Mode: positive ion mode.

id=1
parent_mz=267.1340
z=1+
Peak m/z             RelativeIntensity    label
95.0498              6                    C6H7O+
105.0704             8                    C8H9+
124.0763             7                    C7H10NO+
131.0861             6                    C10H11+
133.1007             7                    C10H13+
161.0606             7                    C10H9O2+
165.0668             7                    C8H9N2O2+
189.1027             9                    C11H13N2O+ (loss of C2H6O3)
207.0769             13                   C10H11N2O3+ (loss of C3H8O)
207.1138             6                    C11H15N2O2+ (loss of C2H4O2)
217.0971             21                   C12H13N2O2+ (loss of CH6O2)
218.1799             19
221.1283             6                    C12H17N2O2+ (loss of CH2O2)
222.1109             8
235.1081             42                   C12H15N2O3+ (loss of CH4O)
249.0890             9
249.1242             27                   C13H17N2O3+ (loss of H2O)
267.1347             100                  precursor
-> Composition C13H19N2O4+; not identified further. RT 1.8 min.

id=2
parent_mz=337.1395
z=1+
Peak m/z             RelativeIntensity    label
74.0971              12                   C4H12N+
133.1015             8                    C10H13+
173.0963             9                    C12H13O+
175.0755             9                    C11H11O2+
187.0757             11                   C12H11O2+
189.0903             9
199.0762             12                   C13H11O2+
203.0704             10                   C12H11O3+
219.7969             12
273.1225             9                    C12H19NO6+•
277.1184             16                   C14H17N2O4+ (loss of C2H4O2)
291.0949             14
291.1343             16                   C15H19N2O4+ (loss of CH2O2)
305.1145             15                   C15H17N2O5+ (loss of CH4O)
319.0895             12
319.1291             42                   C16H19N2O5+ (loss of H2O)
319.1674             10
337.1398             100                  precursor
-> C16H21N2O6+; most likely C16H20N2O6 as [M+H]+. No structure assigned. RT 2.0 min.

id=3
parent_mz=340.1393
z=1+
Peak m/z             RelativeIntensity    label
74.0971              100                  C4H12N+
96.0814              16                   C6H10N+
114.0922             17                   C6H12NO+
119.0862             12                   C9H11+
189.0923             10                   C12H13O2+
209.1653             23
220.0973             13                   C12H14NO3+
234.0769             13                   C12H12NO4+
234.1130             15                   C13H16NO3+
248.0948             16
262.1083             19                   C14H16NO4+ (loss of C2H6O3)
276.0898             11
276.1251             16
294.1335             14
308.1136             23                   C15H18NO6+ (loss of CH4O)
322.1288             32                   C16H20NO6+ (loss of H2O)
322.2475             25
340.1393             36                   precursor
-> Tentative composition C16H22NO7+. RT 3.0 min.

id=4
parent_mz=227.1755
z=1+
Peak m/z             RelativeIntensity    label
69.0705              8                    C5H9+
79.0547              4                    C6H7+
96.0812              33                   C6H10N+
97.0652              2                    C6H9O+
100.1124             3                    C6H14N+
113.1077             7                    C6H13N2+
114.0916             23                   C6H12NO+
115.0758             2                    C6H11O2+
167.0695             2
209.1651             23                   C12H21N2O+ (loss of H2O)
227.1755             100                  precursor
-> Composition C12H23N2O2+; not identified further. RT 1.9 min.

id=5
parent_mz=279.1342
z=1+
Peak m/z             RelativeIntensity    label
145.0649             4                    C10H9O+
147.0918             100                  C9H11N2+
173.0966             5                    C12H13O+
187.0760             4                    C12H11O2+ (loss of C2H8N2O2)
219.1143             4                    C12H15N2O2+ (loss of C2H4O2)
233.1290             6                    C13H17N2O2+ (loss of CH2O2)
234.1122             4
247.1086             11                   C13H15N2O3+ (loss of CH4O)
261.1237             16                   C14H17N2O3+ (loss of H2O)
262.1072             4
279.1346             69                   precursor
-> Composition C14H19N2O4+; not identified further. RT 2.1 min.

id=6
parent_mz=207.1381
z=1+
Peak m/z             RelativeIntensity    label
81.0706              5                    C6H9+
85.0289              100                  C4H5O2+
95.0856              4                    C7H11+
105.0704             6                    C8H9+
115.9639             11
119.0857             5                    C9H11+ (loss of C4H8O2)
123.1171             28                   C9H15+ (loss of C4H4O2)
133.9749             6
147.0810             5                    C10H11O+ (loss of C3H8O)
147.1172             8                    C11H15+ (loss of C2H4O2)
151.0757             6                    C9H11O2+ (loss of C4H8)
161.1326             5                    C12H17+ (loss of CH2O2)
207.1378             30                   precursor
-> Composition C13H19O2+; not identified further. RT 8.4 min.

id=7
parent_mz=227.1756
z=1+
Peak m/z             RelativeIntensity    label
55.0184              6                    C3H3O+
86.0969              6                    C5H12N+
93.0706              9                    C7H9+
100.1125             20                   C6H14N+
110.0604             6                    C6H8NO+
114.0917             100                  C6H12NO+
121.0653             6                    C8H9O+
138.0556             6
149.0237             7
149.0593             6
153.0532             7
167.0697             10
171.0793             6
182.0809             7
199.1127             7
210.0760             6
218.8269             20
227.1775             26                   precursor
-> Composition C12H23N2O2+; not identified further. RT 2.0 min.

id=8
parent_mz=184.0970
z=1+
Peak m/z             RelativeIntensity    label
110.0604             9                    C6H8NO+ (loss of C3H6O2)
124.0760             100                  C7H10NO+ (loss of C2H4O2)
138.0915             26                   C8H12NO+ (loss of CH2O2)
166.0864             22                   C9H12NO2+ (loss of H2O)
184.0971             37                   precursor
-> C9H14NO3+; most likely C9H13NO3 as [M+H]+. No structure assigned. RT 3.2 min.
Candidates for C9H13NO3 [M+H]+, with the chance of each: CC1(C)OC(=O)C2C(=O)NCCC21: 7%; O=C(O)CC12CCCN1C(=O)CC2 (in silico): 4%; other: 89%

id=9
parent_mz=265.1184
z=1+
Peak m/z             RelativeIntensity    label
119.0855             6                    C9H11+
131.0858             6                    C10H11+
147.0805             5                    C10H11O+
149.0600             6                    C9H9O2+
159.0802             5                    C11H11O+
173.0964             6                    C12H13O+ (loss of CH4N2O3)
191.0690             5
202.1224             6
219.0424             8
219.0648             5
219.1156             12
219.1501             6
229.0968             7
233.1283             22
247.1076             34                   C13H15N2O3+ (loss of H2O)
247.1439             24
248.0919             7                    C13H14NO4+ (loss of NH3)
265.1183             100                  precursor
-> Composition C13H17N2O4+; not identified further. RT 2.2 min.

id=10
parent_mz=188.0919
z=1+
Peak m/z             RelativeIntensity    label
68.0501              5                    C4H6N+
82.0294              6                    C4H4NO+
86.0606              27                   C4H8NO+
96.0449              22                   C5H6NO+ (loss of C3H8O3)
114.0553             48                   C5H8NO2+ (loss of C3H6O2)
128.0708             100                  C6H10NO2+ (loss of C2H4O2)
146.0813             75                   C6H12NO3+ (loss of C2H2O)
156.0656             30                   C7H10NO3+ (loss of CH4O)
167.0556             7
188.0919             6                    precursor
-> Composition C8H14NO4+; not identified further. RT 2.1 min.

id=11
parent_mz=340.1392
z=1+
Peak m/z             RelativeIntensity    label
57.0705              12                   C4H9+
74.0971              100                  C4H12N+
124.0757             12                   C7H10NO+
138.0911             12                   C8H12NO+
189.0910             12                   C12H13O2+
220.0973             15                   C12H14NO3+
234.1131             26                   C13H16NO3+
248.0921             13                   C13H14NO4+ (loss of C3H8O3)
262.1084             28                   C14H16NO4+ (loss of C2H6O3)
276.1241             25                   C15H18NO4+ (loss of CH2O2 + H2O)
280.1179             16
290.1028             17                   C15H16NO5+ (loss of CH6O2)
294.1346             19                   C15H20NO5+ (loss of CH2O2)
304.1199             12                   C16H18NO5+ (loss of 2 H2O)
308.1141             22                   C15H18NO6+ (loss of CH4O)
322.1283             26
322.1673             13
340.1378             31                   precursor
-> Composition C16H22NO7+; not identified further. RT 4.1 min.

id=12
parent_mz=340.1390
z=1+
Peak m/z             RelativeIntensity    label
74.0971              100                  C4H12N+
124.0759             16                   C7H10NO+
185.1285             22
218.0250             17
234.0767             14                   C12H12NO4+
234.1128             14                   C13H16NO3+
248.0916             14
250.1090             11                   C13H16NO4+ (loss of C3H6O3)
262.1094             16
276.1241             18                   C15H18NO4+ (loss of CH2O2 + H2O)
280.1187             19                   C14H18NO5+ (loss of C2H4O2)
290.1036             18                   C15H16NO5+ (loss of CH6O2)
294.1345             19                   C15H20NO5+ (loss of CH2O2)
304.1186             18                   C16H18NO5+ (loss of 2 H2O)
308.1124             20
322.0906             12
322.1295             34                   C16H20NO6+ (loss of H2O)
340.1374             28                   precursor
-> C16H22NO7+; most likely C16H21NO7 as [M+H]+. No structure assigned. RT 3.2 min.

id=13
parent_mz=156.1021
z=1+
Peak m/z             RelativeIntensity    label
58.0658              6                    C3H8N+ (loss of C5H6O2)
79.0547              8                    C6H7+ (loss of C2H7NO2)
81.0705              7                    C6H9+ (loss of C2H5NO2)
96.0812              15                   C6H10N+ (loss of C2H4O2)
106.0653             5                    C7H8N+ (loss of CH6O2)
107.0495             17                   C7H7O+ (loss of CH7NO)
111.0807             13                   C7H11O+ (loss of CH3NO)
124.0759             100                  C7H10NO+ (loss of CH4O)
128.1072             23                   C7H14NO+ (loss of CO)
138.0913             13                   C8H12NO+ (loss of H2O)
139.0754             69                   C8H11O2+ (loss of NH3)
156.1021             90                   precursor
-> Composition C8H14NO2+; not identified further. RT 3.7 min.

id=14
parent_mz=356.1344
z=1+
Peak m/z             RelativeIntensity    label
57.0707              13                   C4H9+
74.0971              100                  C4H12N+
124.0758             9                    C7H10NO+
175.0754             9                    C11H11O2+
191.0707             10                   C11H11O3+
204.1032             10                   C12H14NO2+
232.0981             10                   C13H14NO3+
264.0877             12                   C13H14NO5+ (loss of C3H8O3)
264.1208             9
278.1000             11
292.0848             11
292.1198             12                   C15H18NO5+ (loss of CH2O2 + H2O)
296.1143             9                    C14H18NO6+ (loss of C2H4O2)
310.0925             10                   C14H16NO7+ (loss of C2H6O)
310.1312             13
320.1137             9                    C16H18NO6+ (loss of 2 H2O)
338.1245             17                   C16H20NO7+ (loss of H2O)
356.1325             9                    precursor
-> C16H22NO8+; most likely C16H21NO8 as [M+H]+. No structure assigned. RT 2.3 min.

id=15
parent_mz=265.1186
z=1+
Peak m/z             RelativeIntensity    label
105.0703             7                    C8H9+
119.0861             4                    C9H11+
145.0658             5                    C10H9O+
147.0808             5                    C10H11O+
159.0812             6                    C11H11O+
162.0915             4                    C10H12NO+
173.0963             5                    C12H13O+ (loss of CH4N2O3)
175.0749             4
177.0900             4
191.0690             4
204.1021             7                    C12H14NO2+ (loss of CH3NO2)
215.1176             29
219.1131             6                    C12H15N2O2+ (loss of CH2O2)
220.0974             7                    C12H14NO3+ (loss of CH3NO)
233.1283             14
247.1078             32                   C13H15N2O3+ (loss of H2O)
247.1440             13
265.1186             100                  precursor
-> Composition C13H17N2O4+; not identified further. RT 2.3 min.

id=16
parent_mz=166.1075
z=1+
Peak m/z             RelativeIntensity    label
56.0502              10                   C3H6N+
58.0657              5                    C3H8N+
74.0607              8                    C3H8NO+ (loss of C3H8O3)
84.9600              9
115.9646             3
118.0866             66                   C5H12NO2+ (loss of CH4O2)
122.0816             5                    C4H12NO3+ (loss of C2H4O)
142.9669             11
166.1076             100                  precursor
-> Composition C6H16NO4+; not identified further. RT 8.3 min.
Candidates for C6H15NO4 [M+H]+, with the chance of each: 2-hydroxy-N,N-bis(2-hydroxyethyl)ethanamine oxide, [O-][N+](CCO)(CCO)CCO: 48%; other: 52%

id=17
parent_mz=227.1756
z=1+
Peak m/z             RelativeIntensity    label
55.0550              5                    C4H7+
83.0861              7                    C6H11+
100.1125             100                  C6H14N+
209.1649             16                   C12H21N2O+ (loss of H2O)
227.1755             17                   precursor
-> Composition C12H23N2O2+; not identified further. RT 2.2 min.

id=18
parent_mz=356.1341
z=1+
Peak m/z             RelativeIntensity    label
57.0705              6                    C4H9+
74.0971              100                  C4H12N+
83.0496              6                    C5H7O+
110.0604             7                    C6H8NO+
175.0762             7                    C11H11O2+
246.1131             6                    C14H16NO3+
260.0918             6                    C14H14NO4+ (loss of C2H8O4)
264.0878             6                    C13H14NO5+ (loss of C3H8O3)
274.1073             6
278.1005             10
292.1188             12                   C15H18NO5+ (loss of CH2O2 + H2O)
296.1121             8
306.0995             7
310.1273             7
320.1147             8                    C16H18NO6+ (loss of 2 H2O)
338.0841             6
338.1245             11                   C16H20NO7+ (loss of H2O)
356.1294             7
-> C16H22NO8+; most likely C16H21NO8 as [M+H]+. No structure assigned. RT 2.7 min.

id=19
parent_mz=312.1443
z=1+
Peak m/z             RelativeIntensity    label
74.0971              86                   C4H12N+
110.0603             13                   C6H8NO+
166.0864             10                   C9H12NO2+
176.1074             11                   C11H14NO+
203.1076             10                   C13H15O2+
205.1225             100                  C13H17O2+
206.0811             13                   C11H12NO3+
218.0713             32
220.0973             21                   C12H14NO3+ (loss of C3H8O3)
234.0754             11
234.1133             14                   C13H16NO3+ (loss of C2H6O3)
248.0922             23                   C13H14NO4+ (loss of C2H8O2)
248.1282             15                   C14H18NO3+ (loss of CH2O2 + H2O)
266.1024             20                   C13H16NO5+ (loss of C2H6O)
280.1199             12                   C14H18NO5+ (loss of CH4O)
294.0973             39
294.1354             19                   C15H20NO5+ (loss of H2O)
312.1489             32                   precursor
-> Composition C15H22NO6+; not identified further. RT 2.5 min.
Candidates for C15H21NO6 [M+H]+, with the chance of each: Domoic acid, CC(=CC=CC(C)C(=O)O)C1CNC(C(=O)O)C1CC(=O)O: 9%; CC(C)CC(NC(Cc1ccc(O)c(O)c1)C(=O)O)C(=O)O: 6%; O=C(O)CC(C(=O)O)N(C(=O)C1CCCCC1)C(=O)C1CC1 (in silico): 3%; other: 82%

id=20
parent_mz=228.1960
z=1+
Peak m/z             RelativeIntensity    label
55.0550              20                   C4H7+
67.0549              32                   C5H7+
69.0705              22                   C5H9+
81.0705              47                   C6H9+
83.0861              41                   C6H11+
93.0704              9                    C7H9+
95.0860              100                  C7H11+
97.1016              19                   C7H13+
107.0859             7                    C8H11+
109.1016             54                   C8H13+
111.0809             8                    C7H11O+
119.0858             9                    C9H11+
123.1170             7                    C9H15+
133.1013             13                   C10H13+ (loss of C3H13NO2)
147.1172             7                    C11H15+ (loss of C2H11NO2)
151.1483             7                    C11H19+ (loss of C2H7NO2)
175.1482             30                   C13H19+ (loss of 2 H2O + NH3)
193.1593             10                   C13H21O+ (loss of H2O + NH3)
-> Composition C13H26NO2+; not identified further. RT 7.6 min.

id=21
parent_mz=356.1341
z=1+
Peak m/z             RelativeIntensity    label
57.0705              11                   C4H9+
74.0971              100                  C4H12N+
168.0650             7
204.1021             7                    C12H14NO2+
205.0848             7
232.0968             9                    C13H14NO3+
250.1058             7
260.0914             7
264.0858             7
274.1080             7                    C15H16NO4+ (loss of CH6O4)
278.0662             7                    C13H12NO6+ (loss of C3H10O2)
278.1015             9
292.1170             11
310.1286             8
320.0760             7
320.1133             8                    C16H18NO6+ (loss of 2 H2O)
338.1247             13                   C16H20NO7+ (loss of H2O)
356.1325             15                   precursor
-> Composition C16H22NO8+; not identified further. RT 2.4 min.

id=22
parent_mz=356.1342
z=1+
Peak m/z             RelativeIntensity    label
57.0707              5                    C4H9+
74.0970              100                  C4H12N+
198.1489             14
206.0815             5                    C11H12NO3+
218.0810             5                    C12H12NO3+
220.0622             8
236.0916             5                    C12H14NO4+
248.0921             4                    C13H14NO4+
264.0893             5
292.0835             6                    C14H14NO6+ (loss of C2H8O2)
292.1185             4                    C15H18NO5+ (loss of CH2O2 + H2O)
310.0919             7
320.1153             7
321.0984             4                    C16H17O7+ (loss of H2O + NH3)
324.1064             5
338.0848             7
338.1251             10                   C16H20NO7+ (loss of H2O)
356.1356             10                   precursor
-> Composition C16H22NO8+; not identified further. RT 2.1 min.

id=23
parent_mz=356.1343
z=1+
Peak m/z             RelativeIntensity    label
57.0705              7                    C4H9+
74.0971              100                  C4H12N+
151.0756             7                    C9H11O2+
189.0913             9                    C12H13O2+
205.0861             7                    C12H13O3+
232.0979             8                    C13H14NO3+
250.1073             8
260.0926             8                    C14H14NO4+ (loss of C2H8O4)
264.0880             9                    C13H14NO5+ (loss of C3H8O3)
278.1032             14                   C14H16NO5+ (loss of C2H6O3)
292.0819             8                    C14H14NO6+ (loss of C2H8O2)
292.1189             10                   C15H18NO5+ (loss of CH2O2 + H2O)
306.0992             7                    C15H16NO6+ (loss of CH6O2)
310.1286             9                    C15H20NO6+ (loss of CH2O2)
320.1146             7                    C16H18NO6+ (loss of 2 H2O)
338.0838             7
338.1248             14                   C16H20NO7+ (loss of H2O)
356.1330             14                   precursor
-> C16H22NO8+; most likely C16H21NO8 as [M+H]+. No structure assigned. RT 2.8 min.

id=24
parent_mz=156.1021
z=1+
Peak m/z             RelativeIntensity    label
58.0658              14                   C3H8N+ (loss of C5H6O2)
69.0340              3                    C4H5O+ (loss of C4H9NO)
85.1017              5                    C6H13+ (loss of C2HNO2)
86.0606              3                    C4H8NO+ (loss of C4H6O)
100.1124             3                    C6H14N+ (loss of C2O2)
110.0967             2                    C7H12N+ (loss of CH2O2)
111.0808             1                    C7H11O+ (loss of CH3NO)
114.0918             4                    C6H12NO+ (loss of C2H2O)
124.0477             5
128.1072             33                   C7H14NO+ (loss of CO)
156.1021             100                  precursor
-> Composition C8H14NO2+; not identified further. RT 3.3 min.

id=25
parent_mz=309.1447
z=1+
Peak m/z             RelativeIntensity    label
119.0860             10                   C9H11+
121.0649             10                   C8H9O+
124.0760             18                   C7H10NO+
147.0809             10                   C10H11O+
161.0965             9                    C11H13O+
173.0963             10                   C12H13O+
175.0757             11                   C11H11O2+
189.0918             9                    C12H13O2+
203.0695             15
217.0871             11                   C13H13O3+ (loss of C2H8N2O2)
245.0836             9
249.1242             9                    C13H17N2O3+ (loss of C2H4O2)
263.0991             13
277.1193             15                   C14H17N2O4+ (loss of CH4O)
291.0969             15
291.1345             32                   C15H19N2O4+ (loss of H2O)
292.1193             11                   C15H18NO5+ (loss of NH3)
309.1451             100                  precursor
-> Composition C15H21N2O5+; not identified further. RT 2.2 min.

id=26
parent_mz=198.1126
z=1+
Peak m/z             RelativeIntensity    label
124.0759             100                  C7H10NO+ (loss of C3H6O2)
138.0915             21                   C8H12NO+ (loss of C2H4O2)
166.0865             10                   C9H12NO2+ (loss of CH4O)
198.1125             29                   precursor
-> C10H16NO3+; most likely C10H15NO3 as [M+H]+. No structure assigned. RT 4.2 min.

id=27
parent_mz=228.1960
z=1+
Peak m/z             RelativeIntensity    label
55.0550              22                   C4H7+
67.0549              34                   C5H7+
69.0705              24                   C5H9+
71.0496              6                    C4H7O+
81.0705              48                   C6H9+
83.0861              39                   C6H11+
85.0651              7                    C5H9O+
93.0700              11                   C7H9+
95.0860              100                  C7H11+
97.1017              21                   C7H13+
109.1016             56                   C8H13+
111.0805             7                    C7H11O+
119.0857             16                   C9H11+
123.1168             7                    C9H15+
133.1018             16                   C10H13+ (loss of C3H13NO2)
147.1166             7                    C11H15+ (loss of C2H11NO2)
175.1481             30                   C13H19+ (loss of 2 H2O + NH3)
193.1589             12                   C13H21O+ (loss of H2O + NH3)
-> Composition C13H26NO2+; not identified further. RT 7.4 min.

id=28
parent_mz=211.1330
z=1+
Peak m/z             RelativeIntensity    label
71.0498              16                   C4H7O+
95.0860              7                    C7H11+
111.0446             17                   C6H7O2+
113.0596             5                    C6H9O2+ (loss of C6H10O)
123.0807             100                  C8H11O+ (loss of C4H8O2)
125.0964             16                   C8H13O+ (loss of C4H6O2)
133.1008             4                    C10H13+ (loss of C2H6O3)
141.0904             5
151.1120             17                   C10H15O+ (loss of C2H4O2)
153.0912             81                   C9H13O2+ (loss of C3H6O)
155.0853             4
165.1274             13                   C11H17O+ (loss of CH2O2)
169.1006             4
183.1164             4
193.1221             8                    C12H17O2+ (loss of H2O)
211.1322             80                   precursor
-> Composition C12H19O3+; not identified further. RT 6.1 min.

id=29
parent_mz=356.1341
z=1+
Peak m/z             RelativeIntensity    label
57.0706              6                    C4H9+
69.0340              6                    C4H5O+
74.0970              100                  C4H12N+
91.0550              5                    C7H7+
169.1011             6                    C13H13+
173.0957             6                    C12H13O+
218.0844             6
232.0968             6                    C13H14NO3+
264.0870             8                    C13H14NO5+ (loss of C3H8O3)
274.1081             8                    C15H16NO4+ (loss of CH6O4)
278.1040             11                   C14H16NO5+ (loss of C2H6O3)
292.1187             9                    C15H18NO5+ (loss of CH2O2 + H2O)
296.1133             6                    C14H18NO6+ (loss of C2H4O2)
306.0990             8                    C15H16NO6+ (loss of CH6O2)
310.1288             8                    C15H20NO6+ (loss of CH2O2)
320.1110             9
338.1219             19
356.1346             6                    precursor
-> Composition C16H22NO8+; not identified further. RT 2.9 min.

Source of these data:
Source given for the study: environmental samples
Acquired on: Q Exactive HF
Preparation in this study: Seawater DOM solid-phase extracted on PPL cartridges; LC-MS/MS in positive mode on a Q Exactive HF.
This injection: material: seawater dissolved organic matter; setting: ocean cast 67; method: LC-MS/MS positive mode, Q Exactive HF; extract: PPL solid-phase extraction
Title: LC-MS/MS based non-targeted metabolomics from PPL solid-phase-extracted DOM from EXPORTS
